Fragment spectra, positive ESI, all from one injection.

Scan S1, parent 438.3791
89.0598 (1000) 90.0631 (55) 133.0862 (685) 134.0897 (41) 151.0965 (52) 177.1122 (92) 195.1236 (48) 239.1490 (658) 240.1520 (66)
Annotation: Likely formula C23H48O6 ([M+NH4]+, ion C23H52NO6+). Observed at 7.2 min.
Peak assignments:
151.0965 C6H15O4+
195.1236 C8H19O5+
239.1490 C10H23O6+
Structure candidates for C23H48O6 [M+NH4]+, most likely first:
2-[2-[2-[2-(2-tridecoxyethoxy)ethoxy]ethoxy]ethoxy]ethanol, CCCCCCCCCCCCCOCCOCCOCCOCCOCCO (13%)
CCCCCCCCCCCC(C)OCCOCCOCCOCCOCCO (in silico) (8%)
CCCCCCCC(CCCCC)OCCOCCOCCOCCOCCO (3%)
not listed (76%)

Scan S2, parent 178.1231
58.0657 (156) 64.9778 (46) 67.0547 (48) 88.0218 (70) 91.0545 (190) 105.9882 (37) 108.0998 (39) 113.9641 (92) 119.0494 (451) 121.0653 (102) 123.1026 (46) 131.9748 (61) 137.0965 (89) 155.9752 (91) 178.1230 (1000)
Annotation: Ion formula C11H16NO+; adduct and structure open. Observed at 5.1 min.
Peak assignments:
58.0657 C3H8N+
67.0547 C5H7+
91.0545 C7H7+ (loss of C4H9NO)
119.0494 C8H7O+ (loss of C3H9N)
121.0653 C8H9O+ (loss of C3H7N)
137.0965 C9H13O+ (loss of C2H3N)
178.1230 precursor
Structure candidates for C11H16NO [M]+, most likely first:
trimethyl(phenacyl)azanium, C[N+](C)(C)CC(=O)c1ccccc1 (23%)
(3-formylphenyl)methyl-trimethylazanium, C[N+](C)(C)Cc1cccc(C=O)c1 (18%)
(2-formylphenyl)methyl-trimethylazanium, C[N+](C)(C)Cc1ccccc1C=O (17%)
(4-formylphenyl)methyl-trimethylazanium, C[N+](C)(C)Cc1ccc(C=O)cc1 (4%)
not listed (38%)

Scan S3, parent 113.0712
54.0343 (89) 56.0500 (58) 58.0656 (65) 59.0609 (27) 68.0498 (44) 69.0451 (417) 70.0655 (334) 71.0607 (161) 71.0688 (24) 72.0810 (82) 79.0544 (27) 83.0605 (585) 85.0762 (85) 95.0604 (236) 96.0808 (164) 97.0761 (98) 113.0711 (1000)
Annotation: Likely formula C5H8N2O ([M+H]+, ion C5H9N2O+). Observed at 7.6 min.
Peak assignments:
54.0343 C3H4N+ (loss of C2H5NO)
56.0500 C3H6N+ (loss of C2H3NO)
58.0656 C3H8N+ (loss of C2HNO)
59.0609 C2H7N2+ (loss of C3H2O)
68.0498 C4H6N+ (loss of CH3NO)
69.0451 C3H5N2+ (loss of C2H4O)
70.0655 C4H8N+ (loss of HNCO)
71.0607 C3H7N2+ (loss of C2H2O)
83.0605 C4H7N2+ (loss of CH2O)
85.0762 C4H9N2+ (loss of CO)
95.0604 C5H7N2+ (loss of H2O)
113.0711 precursor

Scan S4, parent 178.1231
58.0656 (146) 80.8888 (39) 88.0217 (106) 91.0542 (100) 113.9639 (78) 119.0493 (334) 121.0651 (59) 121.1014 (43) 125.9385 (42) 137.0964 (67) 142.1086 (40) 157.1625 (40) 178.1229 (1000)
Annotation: Ion formula C11H16NO+; adduct and structure open. Observed at 6.7 min.
Peak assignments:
58.0656 C3H8N+
91.0542 C7H7+ (loss of C4H9NO)
119.0493 C8H7O+ (loss of C3H9N)
121.0651 C8H9O+ (loss of C3H7N)
121.1014 C9H13+ (loss of C2H3NO)
137.0964 C9H13O+ (loss of C2H3N)
178.1229 precursor
Structure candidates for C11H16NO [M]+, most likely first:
(3-formylphenyl)methyl-trimethylazanium, C[N+](C)(C)Cc1cccc(C=O)c1 (33%)
(2-formylphenyl)methyl-trimethylazanium, C[N+](C)(C)Cc1ccccc1C=O (27%)
trimethyl(phenacyl)azanium, C[N+](C)(C)CC(=O)c1ccccc1 (16%)
(4-formylphenyl)methyl-trimethylazanium, C[N+](C)(C)Cc1ccc(C=O)cc1 (4%)
not listed (20%)

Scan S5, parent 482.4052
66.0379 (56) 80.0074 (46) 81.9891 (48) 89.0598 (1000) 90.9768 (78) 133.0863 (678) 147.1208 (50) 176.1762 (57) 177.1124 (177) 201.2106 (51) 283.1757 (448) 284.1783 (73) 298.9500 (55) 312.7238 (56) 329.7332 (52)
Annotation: Likely formula C25H52O7 ([M+NH4]+, ion C25H56NO7+). Class: Organooxygen compounds. Observed at 7.6 min.
Peak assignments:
283.1757 C12H27O7+
Structure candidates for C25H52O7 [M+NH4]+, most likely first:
CCCCCCCCCCCCCOCCOCCOCCOCCOCCOCCO (28%)
CCCCCCCCCCCC(C)OCCOCCOCCOCCOCCOCCO (in silico) (6%)
not listed (66%)

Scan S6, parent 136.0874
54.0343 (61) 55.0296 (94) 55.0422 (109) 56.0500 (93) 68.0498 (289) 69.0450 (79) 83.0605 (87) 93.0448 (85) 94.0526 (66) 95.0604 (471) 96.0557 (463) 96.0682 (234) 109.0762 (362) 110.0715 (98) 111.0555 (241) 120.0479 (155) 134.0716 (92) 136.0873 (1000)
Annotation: Ion formula C7H10N3+; adduct and structure open. Observed at 7.6 min.
Peak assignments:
54.0343 C3H4N+ (loss of C4H6N2)
55.0296 C2H3N2+ (loss of C5H7N)
56.0500 C3H6N+ (loss of C4H4N2)
68.0498 C4H6N+ (loss of C3H4N2)
69.0450 C3H5N2+ (loss of C4H5N)
83.0605 C4H7N2+ (loss of C3H3N)
93.0448 C5H5N2+ (loss of C2H5N)
94.0526 C5H6N2+•
95.0604 C5H7N2+ (loss of C2H3N)
96.0557 C4H6N3+ (loss of C3H4)
109.0762 C6H9N2+ (loss of HCN)
110.0715 C5H8N3+ (loss of C2H2)
136.0873 precursor

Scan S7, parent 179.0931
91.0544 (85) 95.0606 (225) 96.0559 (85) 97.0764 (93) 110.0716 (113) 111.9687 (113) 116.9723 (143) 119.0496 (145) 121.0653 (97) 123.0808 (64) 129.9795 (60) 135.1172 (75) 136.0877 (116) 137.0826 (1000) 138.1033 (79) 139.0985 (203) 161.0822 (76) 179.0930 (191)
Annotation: Best ion formula, uncertain: C8H11N4O+. Observed at 7.3 min.
Peak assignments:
95.0606 C5H7N2+ (loss of C3H4N2O)
96.0559 C4H6N3+ (loss of C4H5NO)
97.0764 C5H9N2+ (loss of C3H2N2O)
110.0716 C5H8N3+ (loss of C3H3NO)
136.0877 C7H10N3+ (loss of HNCO)
137.0826 C6H9N4+ (loss of C2H2O)
161.0822 C8H9N4+ (loss of H2O)
179.0930 precursor

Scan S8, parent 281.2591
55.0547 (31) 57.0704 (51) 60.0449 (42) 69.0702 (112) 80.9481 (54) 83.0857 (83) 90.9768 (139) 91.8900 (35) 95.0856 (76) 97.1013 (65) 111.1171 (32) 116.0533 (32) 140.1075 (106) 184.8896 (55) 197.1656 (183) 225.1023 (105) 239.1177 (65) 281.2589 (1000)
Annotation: Ion formula C17H33N2O+; adduct and structure open. This ion alone may not settle the call. Observed at 7.1 min.
Peak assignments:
55.0547 C4H7+
57.0704 C4H9+
60.0449 C2H6NO+
69.0702 C5H9+
83.0857 C6H11+
95.0856 C7H11+
97.1013 C7H13+
111.1171 C8H15+
140.1075 C8H14NO+
197.1656 C11H21N2O+ (loss of C6H12)
281.2589 precursor

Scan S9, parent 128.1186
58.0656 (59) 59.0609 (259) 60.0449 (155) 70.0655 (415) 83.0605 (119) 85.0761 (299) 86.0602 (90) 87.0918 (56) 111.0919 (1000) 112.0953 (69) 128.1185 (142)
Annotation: Ion formula C6H14N3+; adduct and structure open. Observed at 7.2 min.
Peak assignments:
58.0656 C3H8N+ (loss of C3H6N2)
59.0609 C2H7N2+ (loss of C4H7N)
70.0655 C4H8N+ (loss of C2H6N2)
83.0605 C4H7N2+ (loss of C2H7N)
85.0761 C4H9N2+ (loss of C2H5N)
87.0918 C4H11N2+ (loss of C2H3N)
111.0919 C6H11N2+ (loss of NH3)
128.1185 precursor
Structure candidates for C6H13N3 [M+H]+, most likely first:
2-(2-methyl-4,5-dihydroimidazol-1-yl)ethanamine, CC1=NCCN1CCN (10%)
not listed (90%)

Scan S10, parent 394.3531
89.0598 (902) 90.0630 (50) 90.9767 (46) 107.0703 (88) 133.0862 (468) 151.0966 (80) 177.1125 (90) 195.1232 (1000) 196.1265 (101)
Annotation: Likely formula C21H44O5 ([M+NH4]+, ion C21H48NO5+). Observed at 7.3 min.
Peak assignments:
107.0703 C4H11O3+
151.0966 C6H15O4+
195.1232 C8H19O5+
Structure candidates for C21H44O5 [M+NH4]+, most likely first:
2-[2-[2-(2-tridecoxyethoxy)ethoxy]ethoxy]ethanol, CCCCCCCCCCCCCOCCOCCOCCOCCO (13%)
2-[2-[2-(2-tridecan-7-yloxyethoxy)ethoxy]ethoxy]ethanol, CCCCCCC(CCCCCC)OCCOCCOCCOCCO (6%)
CCCCCCCCCCCC(C)OCCOCCOCCOCCO (in silico) (4%)
not listed (77%)

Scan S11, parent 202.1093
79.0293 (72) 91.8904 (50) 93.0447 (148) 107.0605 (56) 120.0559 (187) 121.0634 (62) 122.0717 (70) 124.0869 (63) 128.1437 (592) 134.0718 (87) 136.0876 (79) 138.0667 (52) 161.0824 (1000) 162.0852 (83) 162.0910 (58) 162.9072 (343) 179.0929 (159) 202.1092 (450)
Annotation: Ion formula C10H12N5+; adduct and structure open. Observed at 7.6 min.
Peak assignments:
79.0293 C4H3N2+
93.0447 C5H5N2+
107.0605 C6H7N2+ (loss of C4H5N3)
120.0559 C6H6N3+ (loss of C4H6N2)
122.0717 C6H8N3+ (loss of C4H4N2)
124.0869 C6H10N3+ (loss of C4H2N2)
134.0718 C7H8N3+ (loss of C3H4N2)
136.0876 C7H10N3+ (loss of C3H2N2)
161.0824 C8H9N4+ (loss of C2H3N)
202.1092 precursor

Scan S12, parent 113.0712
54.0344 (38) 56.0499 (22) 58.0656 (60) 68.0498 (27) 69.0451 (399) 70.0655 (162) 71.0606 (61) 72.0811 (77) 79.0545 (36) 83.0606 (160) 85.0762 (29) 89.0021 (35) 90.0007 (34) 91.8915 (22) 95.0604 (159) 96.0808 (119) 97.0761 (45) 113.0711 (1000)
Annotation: Ion formula C5H9N2O+; adduct and structure open. Observed at 7.2 min.
Peak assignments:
54.0344 C3H4N+ (loss of C2H5NO)
56.0499 C3H6N+ (loss of C2H3NO)
58.0656 C3H8N+ (loss of C2HNO)
68.0498 C4H6N+ (loss of CH3NO)
69.0451 C3H5N2+ (loss of C2H4O)
70.0655 C4H8N+ (loss of HNCO)
71.0606 C3H7N2+ (loss of C2H2O)
83.0606 C4H7N2+ (loss of CH2O)
85.0762 C4H9N2+ (loss of CO)
95.0604 C5H7N2+ (loss of H2O)
113.0711 precursor

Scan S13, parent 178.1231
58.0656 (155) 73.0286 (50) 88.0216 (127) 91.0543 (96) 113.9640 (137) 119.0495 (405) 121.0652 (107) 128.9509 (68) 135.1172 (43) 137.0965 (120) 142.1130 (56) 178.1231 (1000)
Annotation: Ion formula C11H16NO+; adduct and structure open. Observed at 6.1 min.
Peak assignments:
58.0656 C3H8N+
91.0543 C7H7+ (loss of C4H9NO)
119.0495 C8H7O+ (loss of C3H9N)
121.0652 C8H9O+ (loss of C3H7N)
135.1172 C10H15+ (loss of HNCO)
137.0965 C9H13O+ (loss of C2H3N)
178.1231 precursor
Structure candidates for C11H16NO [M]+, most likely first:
trimethyl(phenacyl)azanium, C[N+](C)(C)CC(=O)c1ccccc1 (26%)
(2-formylphenyl)methyl-trimethylazanium, C[N+](C)(C)Cc1ccccc1C=O (20%)
(3-formylphenyl)methyl-trimethylazanium, C[N+](C)(C)Cc1cccc(C=O)c1 (13%)
[(E)-2-(4-hydroxyphenyl)ethenyl]-trimethylazanium, C[N+](C)(C)C=Cc1ccc(O)cc1 (12%)
(4-formylphenyl)methyl-trimethylazanium, C[N+](C)(C)Cc1ccc(C=O)cc1 (5%)
not listed (24%)

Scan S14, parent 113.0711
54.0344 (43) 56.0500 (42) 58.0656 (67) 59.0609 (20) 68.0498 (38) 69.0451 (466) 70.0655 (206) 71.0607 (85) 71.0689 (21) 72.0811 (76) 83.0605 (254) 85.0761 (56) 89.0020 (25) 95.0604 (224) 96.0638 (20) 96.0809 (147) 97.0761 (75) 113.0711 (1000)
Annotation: Likely formula C5H8N2O ([M+H]+, ion C5H9N2O+). Observed at 7.4 min.
Peak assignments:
54.0344 C3H4N+ (loss of C2H5NO)
56.0500 C3H6N+ (loss of C2H3NO)
58.0656 C3H8N+ (loss of C2HNO)
59.0609 C2H7N2+ (loss of C3H2O)
68.0498 C4H6N+ (loss of CH3NO)
69.0451 C3H5N2+ (loss of C2H4O)
70.0655 C4H8N+ (loss of HNCO)
71.0607 C3H7N2+ (loss of C2H2O)
83.0605 C4H7N2+ (loss of CH2O)
85.0761 C4H9N2+ (loss of CO)
95.0604 C5H7N2+ (loss of H2O)
113.0711 precursor
Structure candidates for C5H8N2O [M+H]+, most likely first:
OCCn1ccnc1 (19%)
not listed (81%)

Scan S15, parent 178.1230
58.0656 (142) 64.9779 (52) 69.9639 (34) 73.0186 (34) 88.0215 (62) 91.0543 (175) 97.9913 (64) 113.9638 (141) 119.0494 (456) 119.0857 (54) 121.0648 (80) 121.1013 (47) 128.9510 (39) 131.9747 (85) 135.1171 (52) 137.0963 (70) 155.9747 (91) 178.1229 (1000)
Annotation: Ion formula C11H16NO+; adduct and structure open. Observed at 5.3 min.
Peak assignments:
58.0656 C3H8N+
91.0543 C7H7+ (loss of C4H9NO)
119.0494 C8H7O+ (loss of C3H9N)
119.0857 C9H11+ (loss of C2H5NO)
121.0648 C8H9O+ (loss of C3H7N)
121.1013 C9H13+ (loss of C2H3NO)
135.1171 C10H15+ (loss of HNCO)
137.0963 C9H13O+ (loss of C2H3N)
178.1229 precursor
Structure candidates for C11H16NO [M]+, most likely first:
trimethyl(phenacyl)azanium, C[N+](C)(C)CC(=O)c1ccccc1 (30%)
(2-formylphenyl)methyl-trimethylazanium, C[N+](C)(C)Cc1ccccc1C=O (23%)
(3-formylphenyl)methyl-trimethylazanium, C[N+](C)(C)Cc1cccc(C=O)c1 (8%)
(4-formylphenyl)methyl-trimethylazanium, C[N+](C)(C)Cc1ccc(C=O)cc1 (5%)
not listed (34%)

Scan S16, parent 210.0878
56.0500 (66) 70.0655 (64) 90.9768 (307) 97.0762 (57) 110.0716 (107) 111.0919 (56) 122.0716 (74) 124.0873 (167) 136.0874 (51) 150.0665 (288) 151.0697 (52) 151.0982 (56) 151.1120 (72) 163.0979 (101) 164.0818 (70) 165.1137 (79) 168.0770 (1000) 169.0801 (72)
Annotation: Ion formula C9H12N3O3+; adduct and structure open. Observed at 7.7 min.
Peak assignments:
56.0500 C3H6N+
70.0655 C4H8N+
97.0762 C5H9N2+
110.0716 C5H8N3+
111.0919 C6H11N2+ (loss of C3HNO3)
122.0716 C6H8N3+ (loss of C3H4O3)
124.0873 C6H10N3+ (loss of C3H2O3)
136.0874 C7H10N3+ (loss of C2H2O3)
150.0665 C7H8N3O+ (loss of C2H4O2)
164.0818 C8H10N3O+ (loss of CH2O2)
168.0770 C7H10N3O2+ (loss of C2H2O)

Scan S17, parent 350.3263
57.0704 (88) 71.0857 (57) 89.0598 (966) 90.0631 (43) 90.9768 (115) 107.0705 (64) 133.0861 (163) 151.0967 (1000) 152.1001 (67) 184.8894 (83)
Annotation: Likely formula C19H40O4 ([M+NH4]+, ion C19H44NO4+). Observed at 7.3 min.
Peak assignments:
57.0704 C4H9+
71.0857 C5H11+
107.0705 C4H11O3+
151.0967 C6H15O4+
Structure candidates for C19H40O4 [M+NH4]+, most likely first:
2-[2-(2-tridecoxyethoxy)ethoxy]ethanol, CCCCCCCCCCCCCOCCOCCOCCO (50%)
2-[2-(2-tridecan-2-yloxyethoxy)ethoxy]ethanol, CCCCCCCCCCCC(C)OCCOCCOCCO (9%)
not listed (41%)

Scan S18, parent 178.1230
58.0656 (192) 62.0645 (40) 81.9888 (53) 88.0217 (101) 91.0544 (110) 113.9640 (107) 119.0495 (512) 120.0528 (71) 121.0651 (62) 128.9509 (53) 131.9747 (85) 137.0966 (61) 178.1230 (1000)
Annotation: Ion formula C11H16NO+; adduct and structure open. Observed at 6.5 min.
Peak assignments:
58.0656 C3H8N+
91.0544 C7H7+ (loss of C4H9NO)
119.0495 C8H7O+ (loss of C3H9N)
121.0651 C8H9O+ (loss of C3H7N)
137.0966 C9H13O+ (loss of C2H3N)
178.1230 precursor
Structure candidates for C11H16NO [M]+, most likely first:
(3-formylphenyl)methyl-trimethylazanium, C[N+](C)(C)Cc1cccc(C=O)c1 (34%)
(2-formylphenyl)methyl-trimethylazanium, C[N+](C)(C)Cc1ccccc1C=O (27%)
trimethyl(phenacyl)azanium, C[N+](C)(C)CC(=O)c1ccccc1 (16%)
(4-formylphenyl)methyl-trimethylazanium, C[N+](C)(C)Cc1ccc(C=O)cc1 (4%)
not listed (19%)

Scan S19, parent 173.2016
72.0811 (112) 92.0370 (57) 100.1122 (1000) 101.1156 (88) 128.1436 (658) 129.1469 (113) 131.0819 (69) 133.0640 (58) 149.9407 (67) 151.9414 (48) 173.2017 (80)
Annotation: Likely formula C10H24N2 ([M+H]+, ion C10H25N2+). Class: Organonitrogen compounds. Observed at 7.1 min.
Peak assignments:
72.0811 C4H10N+
100.1122 C6H14N+ (loss of C4H11N)
128.1436 C8H18N+ (loss of C2H7N)
173.2017 precursor
Structure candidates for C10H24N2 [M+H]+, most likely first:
1-N,1-N,3-N-triethylbutane-1,3-diamine, CCNC(C)CCN(CC)CC (13%)
not listed (87%)

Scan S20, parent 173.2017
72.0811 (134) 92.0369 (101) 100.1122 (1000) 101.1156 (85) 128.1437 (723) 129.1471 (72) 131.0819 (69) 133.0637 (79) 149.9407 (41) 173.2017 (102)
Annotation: Likely formula C10H24N2 ([M+H]+, ion C10H25N2+). Class: Organonitrogen compounds. Observed at 7.3 min.
Peak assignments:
72.0811 C4H10N+
100.1122 C6H14N+ (loss of C4H11N)
128.1437 C8H18N+ (loss of C2H7N)
173.2017 precursor
Structure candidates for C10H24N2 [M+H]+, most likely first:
1-N,1-N,3-N-triethylbutane-1,3-diamine, CCNC(C)CCN(CC)CC (13%)
not listed (87%)

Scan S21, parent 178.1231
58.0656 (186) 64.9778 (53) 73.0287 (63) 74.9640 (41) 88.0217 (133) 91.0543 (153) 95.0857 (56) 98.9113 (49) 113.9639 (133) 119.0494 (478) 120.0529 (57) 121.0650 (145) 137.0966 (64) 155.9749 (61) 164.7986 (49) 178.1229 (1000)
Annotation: Ion formula C11H16NO+; adduct and structure open. Observed at 5.9 min.
Peak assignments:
58.0656 C3H8N+
91.0543 C7H7+ (loss of C4H9NO)
95.0857 C7H11+ (loss of C4H5NO)
119.0494 C8H7O+ (loss of C3H9N)
121.0650 C8H9O+ (loss of C3H7N)
137.0966 C9H13O+ (loss of C2H3N)
178.1229 precursor
Structure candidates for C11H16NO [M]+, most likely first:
trimethyl(phenacyl)azanium, C[N+](C)(C)CC(=O)c1ccccc1 (30%)
(2-formylphenyl)methyl-trimethylazanium, C[N+](C)(C)Cc1ccccc1C=O (23%)
(3-formylphenyl)methyl-trimethylazanium, C[N+](C)(C)Cc1cccc(C=O)c1 (8%)
(4-formylphenyl)methyl-trimethylazanium, C[N+](C)(C)Cc1ccc(C=O)cc1 (5%)
not listed (34%)

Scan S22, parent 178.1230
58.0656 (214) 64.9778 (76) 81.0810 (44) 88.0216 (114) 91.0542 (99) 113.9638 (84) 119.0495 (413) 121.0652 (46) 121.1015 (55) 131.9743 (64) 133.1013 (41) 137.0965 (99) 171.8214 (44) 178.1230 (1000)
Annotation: Ion formula C11H16NO+; adduct and structure open. Observed at 5.7 min.
Peak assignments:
58.0656 C3H8N+
91.0542 C7H7+ (loss of C4H9NO)
119.0495 C8H7O+ (loss of C3H9N)
121.0652 C8H9O+ (loss of C3H7N)
121.1015 C9H13+ (loss of C2H3NO)
133.1013 C10H13+ (loss of CH3NO)
137.0965 C9H13O+ (loss of C2H3N)
178.1230 precursor
Structure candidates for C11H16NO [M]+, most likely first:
trimethyl(phenacyl)azanium, C[N+](C)(C)CC(=O)c1ccccc1 (30%)
(2-formylphenyl)methyl-trimethylazanium, C[N+](C)(C)Cc1ccccc1C=O (23%)
(3-formylphenyl)methyl-trimethylazanium, C[N+](C)(C)Cc1cccc(C=O)c1 (8%)
(4-formylphenyl)methyl-trimethylazanium, C[N+](C)(C)Cc1ccc(C=O)cc1 (5%)
not listed (34%)

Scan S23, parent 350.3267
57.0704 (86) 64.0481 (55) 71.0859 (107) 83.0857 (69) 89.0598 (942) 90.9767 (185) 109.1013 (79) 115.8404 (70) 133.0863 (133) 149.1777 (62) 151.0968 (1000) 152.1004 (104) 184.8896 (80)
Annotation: Likely formula C19H40O4 ([M+NH4]+, ion C19H44NO4+). Class: Organooxygen compounds. Observed at 7.6 min.
Peak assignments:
57.0704 C4H9+
71.0859 C5H11+
83.0857 C6H11+
109.1013 C8H13+
151.0968 C6H15O4+
Structure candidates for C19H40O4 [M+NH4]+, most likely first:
2-[2-(2-tridecoxyethoxy)ethoxy]ethanol, CCCCCCCCCCCCCOCCOCCOCCO (50%)
2-[2-(2-tridecan-2-yloxyethoxy)ethoxy]ethanol, CCCCCCCCCCCC(C)OCCOCCOCCO (9%)
not listed (41%)

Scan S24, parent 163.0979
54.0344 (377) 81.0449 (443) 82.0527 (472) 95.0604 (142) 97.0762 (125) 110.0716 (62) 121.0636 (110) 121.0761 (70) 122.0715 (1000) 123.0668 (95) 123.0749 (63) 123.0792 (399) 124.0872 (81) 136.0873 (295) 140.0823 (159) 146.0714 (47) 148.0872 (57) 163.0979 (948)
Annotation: Ion formula C8H11N4+; adduct and structure open. Observed at 7.7 min.
Peak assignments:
54.0344 C3H4N+
81.0449 C4H5N2+ (loss of C4H6N2)
95.0604 C5H7N2+ (loss of C3H4N2)
97.0762 C5H9N2+ (loss of C3H2N2)
110.0716 C5H8N3+ (loss of C3H3N)
121.0636 C6H7N3+•
121.0761 C7H9N2+ (loss of CH2N2)
122.0715 C6H8N3+ (loss of C2H3N)
123.0668 C5H7N4+ (loss of C3H4)
123.0792 C6H9N3+•
124.0872 C6H10N3+ (loss of C2HN)
136.0873 C7H10N3+ (loss of HCN)
146.0714 C8H8N3+ (loss of NH3)
163.0979 precursor

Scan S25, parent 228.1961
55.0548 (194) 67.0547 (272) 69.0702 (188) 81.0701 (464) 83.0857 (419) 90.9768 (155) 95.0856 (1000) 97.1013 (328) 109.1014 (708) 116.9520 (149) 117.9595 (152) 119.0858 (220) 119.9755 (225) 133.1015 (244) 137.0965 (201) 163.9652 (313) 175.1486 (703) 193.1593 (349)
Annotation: Ion formula C13H26NO2+; adduct and structure open. Class: Fatty Acyls. Observed at 5.1 min.
Peak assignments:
55.0548 C4H7+
67.0547 C5H7+
69.0702 C5H9+
81.0701 C6H9+
83.0857 C6H11+
95.0856 C7H11+
97.1013 C7H13+
109.1014 C8H13+
119.0858 C9H11+
133.1015 C10H13+ (loss of C3H13NO2)
175.1486 C13H19+ (loss of 2 H2O + NH3)
193.1593 C13H21O+ (loss of H2O + NH3)

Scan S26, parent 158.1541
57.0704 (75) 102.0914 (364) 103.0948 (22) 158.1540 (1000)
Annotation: Likely formula C9H19NO ([M+H]+, ion C9H20NO+). Observed at 5.2 min.
Peak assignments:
57.0704 C4H9+
102.0914 C5H12NO+ (loss of C4H8)
158.1540 precursor

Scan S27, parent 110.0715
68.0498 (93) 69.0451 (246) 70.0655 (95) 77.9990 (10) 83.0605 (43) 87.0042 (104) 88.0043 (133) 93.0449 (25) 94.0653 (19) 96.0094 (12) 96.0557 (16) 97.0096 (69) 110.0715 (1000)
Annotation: Ion formula C5H8N3+; adduct and structure open. Observed at 7.4 min.
Peak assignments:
68.0498 C4H6N+ (loss of CH2N2)
69.0451 C3H5N2+ (loss of C2H3N)
70.0655 C4H8N+ (loss of CN2)
83.0605 C4H7N2+ (loss of HCN)
93.0449 C5H5N2+ (loss of NH3)
96.0557 C4H6N3+ (loss of CH2)
110.0715 precursor

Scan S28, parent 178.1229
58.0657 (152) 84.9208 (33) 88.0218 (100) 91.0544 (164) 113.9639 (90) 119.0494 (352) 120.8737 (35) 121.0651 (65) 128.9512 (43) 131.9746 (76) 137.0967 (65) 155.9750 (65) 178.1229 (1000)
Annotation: Ion formula C11H16NO+; adduct and structure open. Observed at 5.5 min.
Peak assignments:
58.0657 C3H8N+
91.0544 C7H7+ (loss of C4H9NO)
119.0494 C8H7O+ (loss of C3H9N)
121.0651 C8H9O+ (loss of C3H7N)
137.0967 C9H13O+ (loss of C2H3N)
178.1229 precursor
Structure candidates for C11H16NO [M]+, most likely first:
(3-formylphenyl)methyl-trimethylazanium, C[N+](C)(C)Cc1cccc(C=O)c1 (16%)
(2-formylphenyl)methyl-trimethylazanium, C[N+](C)(C)Cc1ccccc1C=O (16%)
trimethyl(phenacyl)azanium, C[N+](C)(C)CC(=O)c1ccccc1 (16%)
(4-formylphenyl)methyl-trimethylazanium, C[N+](C)(C)Cc1ccc(C=O)cc1 (4%)
not listed (48%)

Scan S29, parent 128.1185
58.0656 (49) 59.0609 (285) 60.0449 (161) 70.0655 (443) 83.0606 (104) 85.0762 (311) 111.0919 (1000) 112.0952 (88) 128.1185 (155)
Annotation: Ion formula C6H14N3+; adduct and structure open. Observed at 7.4 min.
Peak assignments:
58.0656 C3H8N+ (loss of C3H6N2)
59.0609 C2H7N2+ (loss of C4H7N)
70.0655 C4H8N+ (loss of C2H6N2)
83.0606 C4H7N2+ (loss of C2H7N)
85.0762 C4H9N2+ (loss of C2H5N)
111.0919 C6H11N2+ (loss of NH3)
128.1185 precursor
Structure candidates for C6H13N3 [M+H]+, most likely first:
2-(2-methyl-4,5-dihydroimidazol-1-yl)ethanamine, CC1=NCCN1CCN (10%)
not listed (90%)

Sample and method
MS platform: Q Exactive
Sample metadata: run type: blank
Data set: Nicotine Feeding Response Metabolomics
